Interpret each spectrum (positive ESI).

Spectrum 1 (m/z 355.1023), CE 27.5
{89.039, 102} [C7H5+]; {91.054, 42}; {94.056, 23}; {107.050, 35} [C7H7O+]; {117.034, 103} [C8H5O+];
{135.044, 224} [C8H7O2+]; {137.060, 82}; {145.028, 117} [C9H5O2+]; {147.044, 58}; {149.121, 25};
{154.161, 27}; {163.039, 999} [C9H7O3+]; {164.042, 30}
Result: Level 2: Chlorogenic Acid | C16H18O9 | [M+H]+ | O=C(C=Cc1ccc(O)c(O)c1)OC1CC(O)(C(=O)O)CC(O)C1O Ambiguous: Cryptochlorogenic acid (O=C(C=Cc1ccc(O)c(O)c1)OC1C(O)CC(O)(C(=O)O)CC1O) fits too. Belongs to Organic oxygen compounds / Organooxygen compounds.

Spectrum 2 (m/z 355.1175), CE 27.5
{194.073, 58} [C14H10O+•]; {205.065, 47} [C15H9O+]; {221.060, 36} [C15H9O2+]; {222.067, 94} [C15H10O2+•]; {233.060, 40} [C16H9O2+];
{235.075, 40} [C16H11O2+]; {237.091, 75} [C16H13O2+]; {239.070, 35} [C15H11O3+]; {250.062, 127} [C16H10O3+•]; {251.070, 48} [C16H11O3+];
{263.070, 41}; {265.086, 174} [C17H13O3+ (loss of C3H6O3)]; {267.066, 39} [C16H11O4+ (loss of C4H8O2)]; {279.065, 65} [C17H11O4+ (loss of C3H8O2)]; {291.065, 49};
{293.080, 220} [C18H13O4+ (loss of C2H6O2)]; {294.052, 148} [C17H10O5+•]; {294.087, 60}; {295.059, 52}; {308.067, 43};
{309.075, 371} [C18H13O5+ (loss of C2H6O)]; {310.081, 57}; {323.091, 122} [C19H15O5+ (loss of CH4O)]; {324.098, 55}; {325.070, 39};
{325.107, 37} [C19H17O5+ (loss of CH2O)]; {340.094, 47} [C19H16O6+•]; {355.117, 999} [C20H19O6+ (precursor)]
Result: Composition C20H19O6+; not identified further.

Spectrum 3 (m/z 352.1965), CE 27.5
{57.034, 424} [C3H5O+]; {61.029, 25} [C2H5O2+]; {67.055, 94} [C5H7+]; {81.071, 51} [C6H9+]; {83.086, 21} [C6H11+];
{85.029, 102} [C4H5O2+]; {97.029, 39} [C5H5O2+]; {109.102, 999} [C8H13+]; {127.112, 607} [C8H15O+]; {137.096, 37} [C9H13O+];
{155.107, 894} [C9H15O2+]; {156.109, 31}; {173.117, 405} [C9H17O3+]; {215.051, 21}
Result: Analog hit: [(2S,3R,4S,5S,6R)-3,4,5-trihydroxy-6-(hydroxymethyl)oxan-2-yl] (2E,6E)-8-hydroxy-2,6-dimethylocta-2,6-dienoate | CC(=CCO)CCC=C(C)C(=O)OC1OC(CO)C(O)C(O)C1O | [M+NH4]+ | delta -12.0000 | -C. So [M+NH4]+ of C15H26O8. The scaffold is a hypothesis.

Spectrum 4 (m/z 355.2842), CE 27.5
{55.055, 225} [C4H7+]; {57.071, 143} [C4H9+]; {67.055, 241} [C5H7+]; {69.071, 505} [C5H9+]; {79.055, 136} [C6H7+];
{81.071, 999} [C6H9+]; {83.050, 148} [C5H7O+]; {83.086, 307} [C6H11+]; {91.055, 81} [C7H7+]; {93.070, 211} [C7H9+];
{95.086, 678} [C7H11+]; {97.065, 130} [C6H9O+]; {97.102, 159} [C7H13+]; {105.070, 128} [C8H9+]; {107.086, 180} [C8H11+];
{109.102, 377} [C8H13+]; {111.117, 125} [C8H15+]; {119.086, 97} [C9H11+]; {121.101, 168} [C9H13+]; {123.117, 289} [C9H15+];
{135.117, 92} [C10H15+]; {137.133, 244} [C10H17+]; {147.117, 149} [C11H15+]; {211.133, 115} [C12H19O3+]; {308.068, 82};
{323.091, 110}; {323.128, 96}; {337.274, 115} [C21H37O3+ (loss of H2O)]
Result: C21H39O4+; most likely C21H38O4 as [M+H]+. No structure assigned. Likely class: Fatty Acyls.

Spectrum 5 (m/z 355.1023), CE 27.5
{67.055, 23}; {68.998, 23}; {69.034, 25}; {79.055, 27}; {89.039, 63} [C7H5+];
{107.050, 52} [C7H7O+]; {111.045, 20}; {117.034, 89} [C8H5O+]; {121.029, 703} [C7H5O2+]; {133.029, 32};
{135.044, 203} [C8H7O2+]; {137.060, 33}; {145.029, 132} [C9H5O2+]; {163.039, 999} [C9H7O3+]; {164.042, 29};
{178.026, 34}; {181.050, 137} [C9H9O4+]; {193.050, 399} [C10H9O4+]; {205.050, 113} [C11H9O4+]; {206.057, 32};
{217.050, 30}; {235.060, 78} [C12H11O5+]; {245.083, 29}; {259.062, 28}; {289.071, 40} [C15H13O6+ (loss of CH6O3)];
{319.080, 23}; {337.092, 27}; {355.099, 32} [C16H19O9+ (precursor)]
Result: Chlorogenic Acid, O=C(C=Cc1ccc(O)c(O)c1)OC1CC(O)(C(=O)O)CC(O)C1O or a close isomer (C16H18O9, [M+H]+).
Ranked candidates for C16H18O9 [M+H]+: 0.44 Chlorogenic Acid, O=C(C=Cc1ccc(O)c(O)c1)OC1CC(O)(C(=O)O)CC(O)C1O; 0.12 Cryptochlorogenic acid, O=C(C=Cc1ccc(O)c(O)c1)OC1C(O)CC(O)(C(=O)O)CC1O; 0.11 1-Caffeoylquinic acid, O=C(C=Cc1ccc(O)c(O)c1)OC1(C(=O)O)CC(O)C(O)C(O)C1; 0.05 O=COC1(O)CC(O)C(O)C(OC(=O)C=Cc2ccc(O)c(O)c2)C1; 0.03 O=C(O)C1(O)CC(O)C(O)C(O)(C(=O)C=Cc2ccc(O)c(O)c2)C1; 0.25 something else

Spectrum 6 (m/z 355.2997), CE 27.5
{55.055, 253} [C4H7+]; {67.055, 420} [C5H7+]; {69.071, 416} [C5H9+]; {73.048, 499}; {79.055, 351} [C6H7+];
{81.071, 853} [C6H9+]; {91.058, 926}; {93.070, 707} [C7H9+]; {95.086, 999} [C7H11+]; {105.070, 490} [C8H9+];
{107.086, 928} [C8H11+]; {109.101, 987} [C8H13+]; {119.086, 647} [C9H11+]; {121.101, 748} [C9H13+]; {123.117, 420} [C9H15+];
{133.101, 492} [C10H13+]; {135.117, 449} [C10H15+]; {145.101, 289} [C11H13+]; {147.117, 423} [C11H15+]; {149.133, 457} [C11H17+];
{159.117, 288} [C12H15+]; {161.133, 368} [C12H17+]; {163.148, 502} [C12H19+]; {173.133, 255} [C13H17+]; {175.148, 208} [C13H19+];
{268.978, 293}; {285.010, 474}; {355.301, 917} [C25H39O+ (precursor)]
Result: Composition C25H39O+; not identified further.

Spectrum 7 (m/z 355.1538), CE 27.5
{209.096, 31} [C15H13O+]; {220.088, 34} [C16H12O+•]; {235.112, 50} [C17H15O+]; {237.091, 76} [C16H13O2+]; {248.083, 56} [C17H12O2+•];
{249.091, 89} [C17H13O2+]; {251.107, 44} [C17H15O2+]; {252.114, 35} [C17H16O2+•]; {263.107, 99} [C18H15O2+ (loss of C3H8O3)]; {264.114, 38};
{265.086, 158} [C17H13O3+ (loss of C4H10O2)]; {266.093, 35}; {277.086, 144} [C18H13O3+ (loss of C3H10O2)]; {278.092, 36}; {279.102, 46} [C18H15O3+ (loss of C3H8O2)];
{280.109, 129} [C18H16O3+•]; {281.116, 40}; {282.089, 33} [C17H14O4+•]; {293.081, 53} [C18H13O4+ (loss of C3H10O)]; {294.088, 35} [C18H14O4+•];
{295.133, 157} [C19H19O3+ (loss of C2H4O2)]; {297.113, 40} [C18H17O4+ (loss of C3H6O)]; {309.112, 130} [C19H17O4+ (loss of C2H6O)]; {323.128, 139} [C20H19O4+ (loss of CH4O)]; {324.135, 114};
{325.107, 48} [C19H17O5+ (loss of C2H6)]; {340.131, 57} [C20H20O5+•]; {355.154, 999} [C21H23O5+ (precursor)]
Result: Composition C21H23O5+; not identified further.

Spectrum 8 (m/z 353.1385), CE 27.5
{73.066, 73} [C4H9O+]; {75.045, 87} [C3H7O2+]; {221.096, 81} [C16H13O+]; {248.083, 72} [C17H12O2+•]; {249.091, 89} [C17H13O2+];
{263.070, 241} [C17H11O3+ (loss of C4H10O2)]; {263.106, 73}; {264.077, 83}; {265.086, 136} [C17H13O3+ (loss of C4H8O2)]; {276.078, 77} [C18H12O3+•];
{277.086, 123} [C18H13O3+ (loss of C3H8O2)]; {278.093, 131} [C18H14O3+•]; {279.101, 146} [C18H15O3+ (loss of C3H6O2)]; {281.081, 84} [C17H13O4+ (loss of C4H8O)]; {290.093, 88} [C19H14O3+•];
{291.065, 118} [C18H11O4+ (loss of C3H10O)]; {291.101, 110} [C19H15O3+ (loss of C2H6O2)]; {293.080, 94} [C18H13O4+ (loss of C3H8O)]; {295.096, 116} [C18H15O4+ (loss of C3H6O)]; {306.089, 281} [C19H14O4+•];
{307.096, 284} [C19H15O4+ (loss of C2H6O)]; {308.103, 101}; {321.112, 538} [C20H17O4+ (loss of CH4O)]; {322.119, 138}; {323.091, 100};
{323.128, 76} [C20H19O4+ (loss of CH2O)]; {338.115, 106} [C20H18O5+•]; {353.138, 999} [C21H21O5+ (precursor)]
Result: Composition C21H21O5+; not identified further.

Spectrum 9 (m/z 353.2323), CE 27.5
{55.055, 235} [C4H7+]; {67.055, 452} [C5H7+]; {69.071, 325} [C5H9+]; {73.029, 247} [C3H5O2+]; {79.055, 223} [C6H7+];
{81.071, 847} [C6H9+]; {83.086, 206} [C6H11+]; {91.055, 365} [C7H7+]; {93.070, 569} [C7H9+]; {95.086, 853} [C7H11+];
{105.070, 793} [C8H9+]; {107.086, 769} [C8H11+]; {109.102, 570} [C8H13+]; {119.086, 496} [C9H11+]; {121.102, 346} [C9H13+];
{123.117, 210} [C9H15+]; {131.086, 286} [C10H11+]; {133.101, 358} [C10H13+]; {145.101, 373} [C11H13+]; {147.117, 553} [C11H15+];
{159.117, 313} [C12H15+]; {161.133, 270} [C12H17+]; {201.164, 409} [C15H21+]; {203.179, 999} [C15H23+]; {299.200, 207} [C20H27O2+ (loss of 3 H2O)];
{317.211, 352} [C20H29O3+ (loss of 2 H2O)]; {335.222, 267} [C20H31O4+ (loss of H2O)]; {353.232, 350} [C20H33O5+ (precursor)]
Result: Composition C20H33O5+; not identified further.

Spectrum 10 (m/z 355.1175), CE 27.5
{69.091, 43}; {194.073, 44} [C14H10O+•]; {205.065, 47} [C15H9O+]; {221.060, 34} [C15H9O2+]; {222.068, 84} [C15H10O2+•];
{235.075, 35} [C16H11O2+]; {237.091, 54} [C16H13O2+]; {239.070, 32} [C15H11O3+]; {250.062, 126} [C16H10O3+•]; {251.070, 49} [C16H11O3+];
{263.071, 43} [C17H11O3+ (loss of C3H8O3)]; {265.086, 171} [C17H13O3+ (loss of C3H6O3)]; {267.065, 39} [C16H11O4+ (loss of C4H8O2)]; {279.065, 65} [C17H11O4+ (loss of C3H8O2)]; {280.072, 30};
{291.065, 46} [C18H11O4+ (loss of C2H8O2)]; {293.081, 198} [C18H13O4+ (loss of C2H6O2)]; {294.052, 143} [C17H10O5+•]; {294.087, 61}; {295.059, 40};
{308.068, 30}; {309.076, 394} [C18H13O5+ (loss of C2H6O)]; {310.081, 54}; {323.091, 119} [C19H15O5+ (loss of CH4O)]; {324.099, 40};
{325.107, 48} [C19H17O5+ (loss of CH2O)]; {340.094, 45} [C19H16O6+•]; {355.117, 999} [C20H19O6+ (precursor)]
Result: Composition C20H19O6+; not identified further.

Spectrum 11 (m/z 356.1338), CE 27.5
{65.039, 25}; {70.066, 44}; {85.029, 35}; {91.055, 105} [C7H7+]; {91.871, 21};
{119.049, 217} [C8H7O+]; {123.045, 26}; {130.065, 63}; {137.060, 57} [C8H9O2+]; {145.029, 65} [C9H5O2+];
{147.044, 999} [C9H7O2+]; {148.048, 45}; {148.075, 42}; {149.060, 37}; {163.039, 50} [C9H7O3+];
{164.042, 56}; {176.071, 90} [C10H10NO2+]; {177.055, 89} [C10H9O3+]; {181.050, 48} [C9H9O4+]; {194.081, 57} [C10H12NO3+];
{195.029, 56} [C9H7O5+]; {195.064, 79}; {349.225, 25}
Result: Composition C16H22NO8+; not identified further.
Ranked candidates for C16H18O8 [M+NH4]+: 0.09 4-P-Coumaroylquinic acid, O=C(C=Cc1ccc(O)cc1)OC1C(O)CC(O)(C(=O)O)CC1O; 0.07 O=C(C=Cc1ccc(O)cc1)OC1CC(O)(C(=O)O)CC(O)C1O; 0.84 something else

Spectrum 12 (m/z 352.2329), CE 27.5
{55.055, 92} [C4H7+]; {57.071, 181} [C4H9+]; {67.055, 118} [C5H7+]; {69.034, 115} [C4H5O+]; {69.071, 122} [C5H9+];
{71.050, 66} [C4H7O+]; {81.071, 247} [C6H9+]; {83.050, 66} [C5H7O+]; {85.029, 125} [C4H5O2+]; {85.065, 73} [C5H9O+];
{93.070, 99} [C7H9+]; {95.050, 115} [C6H7O+]; {95.086, 254} [C7H11+]; {97.102, 125} [C7H13+]; {99.045, 89} [C5H7O2+];
{105.070, 240} [C8H9+]; {107.086, 110} [C8H11+]; {109.102, 136} [C8H13+]; {119.086, 125} [C9H11+]; {133.101, 162} [C10H13+];
{134.105, 73}; {135.117, 85} [C10H15+]; {137.096, 115} [C9H13O+]; {137.133, 343} [C10H17+]; {155.143, 999} [C10H19O+];
{161.096, 80} [C11H13O+]; {163.112, 71} [C11H15O+]; {173.154, 150} [C10H21O2+]
Result: C16H34NO7+; most likely C16H30O7 as [M+NH4]+. No structure assigned.

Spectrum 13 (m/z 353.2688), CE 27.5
{55.055, 338} [C4H7+]; {57.034, 186} [C3H5O+]; {67.055, 799} [C5H7+]; {69.066, 176}; {69.071, 405} [C5H9+];
{71.086, 650} [C5H11+]; {79.055, 500} [C6H7+]; {81.071, 999} [C6H9+]; {83.086, 201} [C6H11+]; {91.055, 259} [C7H7+];
{93.071, 523} [C7H9+]; {95.086, 762} [C7H11+]; {99.081, 602} [C6H11O+]; {105.070, 249} [C8H9+]; {107.086, 383} [C8H11+];
{109.102, 360} [C8H13+]; {121.102, 213} [C9H13+]; {123.117, 169} [C9H15+]; {135.117, 217} [C10H15+]; {147.117, 310} [C11H15+];
{149.133, 156} [C11H17+]; {163.148, 180} [C12H19+]; {243.211, 189} [C18H27+]; {261.221, 351} [C18H29O+ (loss of C3H8O3)]; {279.232, 285} [C18H31O2+ (loss of C3H6O2)];
{292.074, 185}; {322.085, 165}; {353.269, 529} [C21H37O4+ (precursor)]
Result: Composition C21H37O4+; not identified further.

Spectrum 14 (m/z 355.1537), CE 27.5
{235.112, 68} [C17H15O+]; {237.091, 104} [C16H13O2+]; {248.083, 67} [C17H12O2+•]; {249.091, 108} [C17H13O2+]; {251.107, 57} [C17H15O2+];
{252.114, 49} [C17H16O2+•]; {256.073, 50} [C15H12O4+•]; {263.107, 116} [C18H15O2+ (loss of C3H8O3)]; {265.086, 208} [C17H13O3+ (loss of C4H10O2)]; {266.093, 55} [C17H14O3+•];
{267.065, 49} [C16H11O4+ (loss of C5H12O)]; {277.086, 185} [C18H13O3+ (loss of C3H10O2)]; {279.102, 76} [C18H15O3+ (loss of C3H8O2)]; {280.109, 164}; {281.117, 81};
{284.068, 58} [C16H12O5+•]; {285.076, 48} [C16H13O5+ (loss of C5H10)]; {293.081, 73} [C18H13O4+ (loss of C3H10O)]; {295.132, 163}; {297.112, 68} [C18H17O4+ (loss of C3H6O)];
{308.104, 52} [C19H16O4+•]; {309.112, 177} [C19H17O4+ (loss of C2H6O)]; {323.127, 138} [C20H19O4+ (loss of CH4O)]; {324.135, 100}; {325.107, 66} [C19H17O5+ (loss of C2H6)];
{340.130, 90} [C20H20O5+•]; {341.138, 77} [C20H21O5+ (loss of CH2)]; {355.154, 999} [C21H23O5+ (precursor)]
Result: Composition C21H23O5+; not identified further.

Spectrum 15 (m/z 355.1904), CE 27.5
{55.055, 22} [C4H7+]; {83.050, 62} [C5H7O+]; {91.055, 22} [C7H7+]; {93.070, 22} [C7H9+]; {94.042, 56} [C6H6O+•];
{95.050, 26} [C6H7O+]; {95.086, 28} [C7H11+]; {105.070, 30} [C8H9+]; {111.044, 45} [C6H7O2+]; {131.086, 22} [C10H11+];
{133.065, 40} [C9H9O+]; {143.085, 21} [C11H11+]; {145.065, 121} [C10H9O+]; {145.101, 19} [C11H13+]; {159.081, 53} [C11H11O+];
{160.089, 90} [C11H12O+•]; {161.096, 43} [C11H13O+]; {173.096, 42} [C12H13O+]; {183.081, 60} [C13H11O+]; {187.112, 250} [C13H15O+];
{197.096, 22} [C14H13O+]; {199.112, 31} [C14H15O+]; {201.091, 150} [C13H13O2+]; {215.107, 61} [C14H15O2+]; {216.115, 28} [C14H16O2+•];
{223.112, 33} [C16H15O+]; {337.181, 28} [C22H25O3+ (loss of H2O)]; {355.190, 999} [C22H27O4+ (precursor)]
Result: Composition C22H27O4+; not identified further.

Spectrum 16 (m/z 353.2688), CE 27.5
{55.055, 338} [C4H7+]; {57.034, 186} [C3H5O+]; {67.055, 799} [C5H7+]; {69.066, 176}; {69.071, 405} [C5H9+];
{71.086, 650} [C5H11+]; {79.055, 500} [C6H7+]; {81.071, 999} [C6H9+]; {83.086, 201} [C6H11+]; {91.055, 259} [C7H7+];
{93.071, 523} [C7H9+]; {95.086, 762} [C7H11+]; {99.081, 602} [C6H11O+]; {105.070, 249} [C8H9+]; {107.086, 383} [C8H11+];
{109.102, 360} [C8H13+]; {121.102, 213} [C9H13+]; {123.117, 169} [C9H15+]; {135.117, 217} [C10H15+]; {147.117, 310} [C11H15+];
{149.133, 156} [C11H17+]; {163.148, 180} [C12H19+]; {243.211, 189} [C18H27+]; {261.221, 351} [C18H29O+ (loss of C3H8O3)]; {279.232, 285} [C18H31O2+ (loss of C3H6O2)];
{292.074, 185}; {322.085, 165}; {353.269, 529} [C21H37O4+ (precursor)]
Result: Composition C21H37O4+; not identified further.

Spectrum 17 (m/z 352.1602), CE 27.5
{57.034, 80} [C3H5O+]; {61.029, 67} [C2H5O2+]; {69.034, 315} [C4H5O+]; {69.071, 830} [C5H9+]; {73.029, 91} [C3H5O2+];
{81.034, 202} [C5H5O+]; {84.006, 61}; {85.029, 999} [C4H5O2+]; {86.097, 102}; {87.008, 382} [C3H3O3+];
{97.029, 559} [C5H5O2+]; {98.033, 52}; {99.045, 105} [C5H7O2+]; {105.019, 737} [C3H5O4+]; {109.029, 203} [C6H5O2+];
{127.039, 880} [C6H7O3+]; {136.062, 366}; {136.076, 177}; {145.050, 646} [C6H9O4+]; {159.030, 114} [C6H7O5+];
{193.098, 64}; {203.053, 269}; {204.056, 184}; {220.120, 390}; {231.050, 209};
{240.031, 78}; {249.061, 143} [C9H13O8+]; {251.024, 53}
Result: C14H26NO9+; most likely C14H22O9 as [M+NH4]+. No structure assigned.
Ranked candidates for C14H22O9 [M+NH4]+: 0.10 CC(C)=CCOC1OC(COC(=O)CC(=O)O)C(O)C(O)C1O (in silico); 0.04 C=CC(C)(C)OC1OC(COC(=O)CC(=O)O)C(O)C(O)C1O (in silico); 0.86 something else

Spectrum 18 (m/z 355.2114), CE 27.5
{55.055, 219} [C4H7+]; {67.055, 352} [C5H7+]; {69.034, 371} [C4H5O+]; {79.055, 207} [C6H7+]; {81.034, 270} [C5H5O+];
{81.071, 343} [C6H9+]; {83.050, 773} [C5H7O+]; {85.029, 443} [C4H5O2+]; {91.055, 193} [C7H7+]; {93.071, 219} [C7H9+];
{95.050, 729} [C6H7O+]; {95.086, 427} [C7H11+]; {97.029, 219} [C5H5O2+]; {105.070, 306} [C8H9+]; {107.050, 204} [C7H7O+];
{107.086, 391} [C8H11+]; {109.065, 215} [C7H9O+]; {109.102, 632} [C8H13+]; {119.086, 316} [C9H11+]; {121.102, 175} [C9H13+];
{127.039, 202} [C6H7O3+]; {133.101, 279} [C10H13+]; {135.081, 211} [C9H11O+]; {135.117, 190} [C10H15+]; {137.096, 999} [C9H13O+];
{175.149, 324} [C13H19+]; {193.159, 492} [C13H21O+]; {355.211, 235} [C19H31O6+ (precursor)]
Result: Composition C19H31O6+; not identified further.

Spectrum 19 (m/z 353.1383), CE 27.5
{73.066, 71} [C4H9O+]; {75.045, 102} [C3H7O2+]; {248.083, 65} [C17H12O2+•]; {249.091, 84} [C17H13O2+]; {263.070, 237} [C17H11O3+ (loss of C4H10O2)];
{263.106, 79}; {264.077, 83}; {265.086, 139} [C17H13O3+ (loss of C4H8O2)]; {277.086, 137} [C18H13O3+ (loss of C3H8O2)]; {278.093, 141};
{279.101, 143} [C18H15O3+ (loss of C3H6O2)]; {281.081, 83} [C17H13O4+ (loss of C4H8O)]; {289.086, 72} [C19H13O3+ (loss of C2H8O2)]; {290.094, 70} [C19H14O3+•]; {291.065, 129} [C18H11O4+ (loss of C3H10O)];
{291.101, 110} [C19H15O3+ (loss of C2H6O2)]; {292.072, 63}; {293.080, 120} [C18H13O4+ (loss of C3H8O)]; {295.097, 131} [C18H15O4+ (loss of C3H6O)]; {306.089, 318} [C19H14O4+•];
{307.096, 274} [C19H15O4+ (loss of C2H6O)]; {308.103, 92}; {321.112, 540} [C20H17O4+ (loss of CH4O)]; {322.118, 140}; {323.091, 91} [C19H15O5+ (loss of C2H6)];
{323.128, 73} [C20H19O4+ (loss of CH2O)]; {338.114, 101} [C20H18O5+•]; {353.138, 999} [C21H21O5+ (precursor)]
Result: Composition C21H21O5+; not identified further.

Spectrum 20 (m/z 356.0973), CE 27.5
{119.049, 34}; {123.044, 53} [C7H7O2+]; {137.060, 32}; {147.044, 261} [C9H7O2+]; {149.023, 72} [C8H5O3+];
{159.044, 31}; {163.039, 128} [C9H7O3+]; {175.039, 41} [C10H7O3+]; {177.018, 76} [C9H5O4+]; {177.055, 29};
{187.039, 39}; {195.063, 36}; {203.034, 999} [C11H7O4+]; {204.038, 47}; {205.050, 119} [C11H9O4+];
{206.053, 112}; {215.033, 77}; {229.050, 34}; {231.029, 139} [C12H7O5+]; {233.045, 55} [C12H9O5+];
{235.061, 37}; {236.063, 76}; {260.063, 51}; {261.039, 82} [C13H9O6+ (loss of C2H9NO3)]; {279.050, 191} [C13H11O7+ (loss of C2H7NO2)];
{291.050, 196} [C14H11O7+ (loss of CH7NO2)]; {321.061, 40} [C15H13O8+ (loss of H2O + NH3)]; {339.070, 80}
Result: C15H18NO9+; most likely C15H14O9 as [M+NH4]+. No structure assigned.

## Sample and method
Study organism: Schisandra chinensis
Instrument: Q Exactive
Dataset: Reference metabolome of Schisandra chinensis, several tissues, redundant spectra removed
